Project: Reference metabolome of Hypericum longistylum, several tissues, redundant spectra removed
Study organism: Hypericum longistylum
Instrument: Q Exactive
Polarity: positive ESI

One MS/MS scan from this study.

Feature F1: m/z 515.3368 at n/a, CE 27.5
55.0549 | 19 [C4H7+]
57.0706 | 33 [C4H9+]
67.0550 | 40 [C5H7+]
69.0706 | 70 [C5H9+]
79.0549 | 38 [C6H7+]
81.0703 | 46 [C6H9+]
91.0545 | 25 [C7H7+]
93.0704 | 48 [C7H9+]
95.0860 | 37 [C7H11+]
105.0701 | 28 [C8H9+]
107.0858 | 51 [C8H11+]
109.1015 | 24 [C8H13+]
119.0856 | 22 [C9H11+]
121.1014 | 28 [C9H13+]
131.0856 | 22 [C10H11+]
133.1012 | 28 [C10H13+]
135.1169 | 32 [C10H15+]
145.1012 | 22 [C11H13+]
205.0858 | 38 [C12H13O3+]
217.0855 | 56 [C13H13O3+]
219.1010 | 52 [C13H15O3+]
223.0963 | 21 [C12H15O4+]
241.0864 | 33 [C15H13O3+]
271.1332 | 23 [C17H19O3+]
283.1335 | 28 [C18H19O3+]
289.1432 | 25 [C17H21O4+]
307.1538 | 70 [C17H23O5+]
337.1794 | 27
339.1955 | 68 [C22H27O3+]
355.1895 | 100 [C22H27O4+]
357.2057 | 53 [C22H29O4+]
373.2002 | 30 [C22H29O5+]
391.2097 | 18
411.2552 | 19 [C26H35O4+]
413.2674 | 20
429.2647 | 40 [C26H37O5+ loss of C5H10O]
What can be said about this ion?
The ion is C31H47O6+.
Chance of each structure for C31H46O6 [M+H]+: 7% CC(C)=CCC1(CC=C(C)C)C(=O)C2(CC3C(CCC3(C)O)C(C)(O)C2)C(=O)C(C(=O)CC(C)C)=C1O | 6% Tomoeone F, CCC(C)C(=O)C1=C(O)C(CC=C(C)C)(CC=C(C)C)C(=O)C2(CC3C(CCC3(C)O)C(C)(O)C2)C1=O | 87% other
